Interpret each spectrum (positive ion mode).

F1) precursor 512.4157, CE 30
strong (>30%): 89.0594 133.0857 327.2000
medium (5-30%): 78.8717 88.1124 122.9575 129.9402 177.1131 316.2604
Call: Ion C26H58NO8+, likely [M+NH4]+ of C26H54O8; structure open. Likely class: Organooxygen compounds. Confidence 0.94. Observed at 1293 s.
Chance of each structure for C26H54O8 [M+NH4]+: Dodecylheptaglycol, CCCCCCCCCCCCOCCOCCOCCOCCOCCOCCOCCO (30%); CCCCCCCCCCC(C)OCCOCCOCCOCCOCCOCCOCCO (in silico) (5%); other (65%)
Peak assignments: m/z 327.2000 C14H31O8+; m/z 133.0857 C6H13O3+; m/z 89.0594 C4H9O2+

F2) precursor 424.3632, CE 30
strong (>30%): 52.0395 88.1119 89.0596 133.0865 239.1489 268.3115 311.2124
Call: Ion formula C22H50NO6+; adduct and structure open. Likely class: Organooxygen compounds. Confidence 0.99. Observed at 1293 s.
Peak assignments: m/z 239.1489 C10H23O6+

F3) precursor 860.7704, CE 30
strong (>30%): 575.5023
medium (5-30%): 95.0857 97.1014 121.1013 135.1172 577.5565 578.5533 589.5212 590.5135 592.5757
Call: [M+NH4]+ of TG 51:3, C54H98O6 (rule-based lipid annotation). Observed at 1294 s.
Peak assignments: m/z 590.5135 C37H68NO4+; m/z 575.5023 C37H67O4+; m/z 135.1172 C10H15+; m/z 121.1013 C9H13+; m/z 97.1014 C7H13+; m/z 95.0857 C7H11+

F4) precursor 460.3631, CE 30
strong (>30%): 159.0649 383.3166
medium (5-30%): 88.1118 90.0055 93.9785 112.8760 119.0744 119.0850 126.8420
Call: Ion formula C25H50NO6+; adduct and structure open. Confidence 0.96. Observed at 1294 s.
Peak assignments: m/z 159.0649 C7H11O4+; m/z 119.0850 C9H11+

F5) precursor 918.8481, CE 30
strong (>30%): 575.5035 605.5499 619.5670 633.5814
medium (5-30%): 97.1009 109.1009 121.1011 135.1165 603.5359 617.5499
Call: triacylglycerol; TG 55:2; C58H108O6; [M+NH4]+. Observed at 1294 s.
Peak assignments: m/z 633.5814 C41H77O4+; m/z 617.5499 C40H73O4+; m/z 605.5499 C39H73O4+; m/z 575.5035 C37H67O4+; m/z 135.1165 C10H15+; m/z 121.1011 C9H13+; m/z 109.1009 C8H13+; m/z 97.1009 C7H13+

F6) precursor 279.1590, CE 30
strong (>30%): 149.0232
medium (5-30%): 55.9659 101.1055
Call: Ion formula C16H23O4+; adduct and structure open. Confidence 0.98. Observed at 1295 s.
Chance of each structure for C16H22O4 [M+H]+: Dibutyl phthalate, CCCCOC(=O)c1ccccc1C(=O)OCCCC (26%); Octyl hydrogen phthalate, CCCCCCCCOC(=O)c1ccccc1C(=O)O (5%); Diisobutyl phthalate, CC(C)COC(=O)c1ccccc1C(=O)OCC(C)C (5%); other (64%)
Peak assignments: m/z 149.0232 C8H5O3+

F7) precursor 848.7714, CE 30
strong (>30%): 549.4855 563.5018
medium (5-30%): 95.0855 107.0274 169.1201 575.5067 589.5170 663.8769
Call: Lipid: TG 50:2 (C53H98O6, [M+NH4]+). Observed at 1295 s.
Peak assignments: m/z 589.5170 C38H69O4+; m/z 563.5018 C36H67O4+; m/z 549.4855 C35H65O4+; m/z 95.0855 C7H11+

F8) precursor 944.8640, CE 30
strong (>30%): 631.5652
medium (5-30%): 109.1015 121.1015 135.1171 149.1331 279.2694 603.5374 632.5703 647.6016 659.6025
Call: [M+NH4]+ of TG 57:3, C60H110O6 (rule-based lipid annotation). Observed at 1296 s.
Peak assignments: m/z 631.5652 C41H75O4+; m/z 149.1331 C11H17+; m/z 135.1171 C10H15+; m/z 121.1015 C9H13+; m/z 109.1015 C8H13+

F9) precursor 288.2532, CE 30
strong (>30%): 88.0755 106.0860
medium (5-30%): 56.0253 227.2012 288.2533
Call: Lauryl diethanolamide, CCCCCCCCCCCC(=O)N(CCO)CCO or a close isomer (C16H33NO3, [M+H]+). Confidence 0.99. Observed at 1296 s.
Chance of each structure for C16H33NO3 [M+H]+: Lauryl diethanolamide, CCCCCCCCCCCC(=O)N(CCO)CCO (16%); other (84%)
Peak assignments: m/z 288.2533 precursor; m/z 106.0860 C4H12NO2+; m/z 88.0755 C4H10NO+

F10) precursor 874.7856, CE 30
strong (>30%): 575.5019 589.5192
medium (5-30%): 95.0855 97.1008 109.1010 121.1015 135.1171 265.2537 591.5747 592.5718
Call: Ion formula probably C55H104NO6+. Observed at 1296 s.
Peak assignments: m/z 589.5192 C38H69O4+; m/z 575.5019 C37H67O4+; m/z 135.1171 C10H15+; m/z 121.1015 C9H13+; m/z 109.1010 C8H13+; m/z 97.1008 C7H13+; m/z 95.0855 C7H11+

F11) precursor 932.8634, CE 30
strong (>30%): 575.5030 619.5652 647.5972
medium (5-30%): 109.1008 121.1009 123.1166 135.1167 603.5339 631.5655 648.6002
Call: [M+NH4]+ of TG 56:2, C59H110O6 (rule-based lipid annotation). Observed at 1297 s.
Peak assignments: m/z 647.5972 C42H79O4+; m/z 631.5655 C41H75O4+; m/z 619.5652 C40H75O4+; m/z 603.5339 C39H71O4+; m/z 575.5030 C37H67O4+; m/z 135.1167 C10H15+; m/z 123.1166 C9H15+; m/z 121.1009 C9H13+; m/z 109.1008 C8H13+

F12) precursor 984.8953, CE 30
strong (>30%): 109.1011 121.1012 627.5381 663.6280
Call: Ion C63H118NO6+, likely [M+NH4]+ of C63H114O6; structure open. Likely class: Glycerolipids. Confidence 0.94. Observed at 1297 s.
Peak assignments: m/z 663.6280 C43H83O4+; m/z 121.1012 C9H13+; m/z 109.1011 C8H13+

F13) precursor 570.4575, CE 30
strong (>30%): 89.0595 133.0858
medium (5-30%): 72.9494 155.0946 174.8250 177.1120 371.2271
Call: Ion C29H64NO9+, likely [M+NH4]+ of C29H60O9; structure open. Likely class: Organooxygen compounds. Confidence 0.95. Observed at 1298 s.
Chance of each structure for C29H60O9 [M+NH4]+: CCCCCCCCCCCC(C)OCCOCCOCCOCCOCCOCCOCCOCCO (26%); CCCCCCCCCCCCCOCCOCCOCCOCCOCCOCCOCCOCCO (14%); CCCCCCCCCCC(CC)OCCOCCOCCOCCOCCOCCOCCOCCO (in silico) (4%); CCCCCCC(CCCCCC)OCCOCCOCCOCCOCCOCCOCCOCCO (in silico) (3%); other (53%)
Peak assignments: m/z 371.2271 C16H35O9+; m/z 177.1120 C8H17O4+; m/z 133.0858 C6H13O3+; m/z 89.0595 C4H9O2+

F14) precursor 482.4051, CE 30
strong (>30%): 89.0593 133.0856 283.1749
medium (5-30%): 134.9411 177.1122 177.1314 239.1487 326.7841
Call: Ion C25H56NO7+, likely [M+NH4]+ of C25H52O7; structure open. Likely class: Organooxygen compounds. Confidence 0.92. Observed at 1298 s.
Chance of each structure for C25H52O7 [M+NH4]+: CCCCCCCCCCCCCOCCOCCOCCOCCOCCOCCO (28%); CCCCCCCCCCCC(C)OCCOCCOCCOCCOCCOCCO (in silico) (6%); other (66%)
Peak assignments: m/z 283.1749 C12H27O7+; m/z 239.1487 C10H23O6+

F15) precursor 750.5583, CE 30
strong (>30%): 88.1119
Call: Unassigned. Observed at 1299 s.

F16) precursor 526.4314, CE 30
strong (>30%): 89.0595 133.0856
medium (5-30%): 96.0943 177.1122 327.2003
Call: Ion C27H60NO8+, likely [M+NH4]+ of C27H56O8; structure open. Likely class: Organooxygen compounds. Confidence 0.98. Observed at 1299 s.
Chance of each structure for C27H56O8 [M+NH4]+: CCCCCCCCCCCCCOCCOCCOCCOCCOCCOCCOCCO (19%); CCCCCCCCCCCC(C)OCCOCCOCCOCCOCCOCCOCCO (in silico) (10%); other (71%)
Peak assignments: m/z 327.2003 C14H31O8+

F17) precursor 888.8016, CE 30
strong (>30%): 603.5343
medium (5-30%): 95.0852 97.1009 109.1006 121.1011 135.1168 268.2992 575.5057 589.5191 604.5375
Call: [M+NH4]+ of C56H102O6. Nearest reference: TG 53:3; the fit is partial. Class: triacylglycerol. Observed at 1299 s.
Peak assignments: m/z 603.5343 C39H71O4+; m/z 589.5191 C38H69O4+; m/z 135.1168 C10H15+; m/z 121.1011 C9H13+; m/z 109.1006 C8H13+; m/z 97.1009 C7H13+; m/z 95.0852 C7H11+

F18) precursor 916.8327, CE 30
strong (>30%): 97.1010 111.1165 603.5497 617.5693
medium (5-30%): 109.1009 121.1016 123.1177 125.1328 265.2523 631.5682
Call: Ion formula probably C58H110NO6+. Observed at 1299 s.
Peak assignments: m/z 617.5693 C37H77O6+; m/z 265.2523 C18H33O+; m/z 125.1328 C9H17+; m/z 121.1016 C9H13+; m/z 111.1165 C8H15+; m/z 109.1009 C8H13+; m/z 97.1010 C7H13+

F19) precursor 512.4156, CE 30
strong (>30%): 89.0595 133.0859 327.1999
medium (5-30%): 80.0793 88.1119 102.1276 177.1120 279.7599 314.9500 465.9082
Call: Ion C26H58NO8+, likely [M+NH4]+ of C26H54O8; structure open. Likely class: Organooxygen compounds. Confidence 0.94. Observed at 1299 s.
Chance of each structure for C26H54O8 [M+NH4]+: Dodecylheptaglycol, CCCCCCCCCCCCOCCOCCOCCOCCOCCOCCOCCO (30%); CCCCCCCCCCC(C)OCCOCCOCCOCCOCCOCCOCCO (in silico) (5%); other (65%)
Peak assignments: m/z 327.1999 C14H31O8+; m/z 177.1120 C8H17O4+; m/z 133.0859 C6H13O3+; m/z 89.0595 C4H9O2+

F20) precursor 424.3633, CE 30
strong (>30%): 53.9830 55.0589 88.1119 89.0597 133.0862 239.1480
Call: Ion formula C22H50NO6+; adduct and structure open. Likely class: Organooxygen compounds. Confidence 0.98. Observed at 1300 s.
Peak assignments: m/z 239.1480 C10H23O6+

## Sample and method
Species: Caenorhabditis elegans
MS platform: Thermo Orbitrap ID-X Tribrid
Method: positive mode lipidomics, C18
Material: whole worms (day 1 adults)
Medium: NGM plates with OP50, 51 mM NaCl
Time: day 1 adult
Genotype: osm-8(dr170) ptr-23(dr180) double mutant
Run details: sample source: C.Elegans tissue
Project: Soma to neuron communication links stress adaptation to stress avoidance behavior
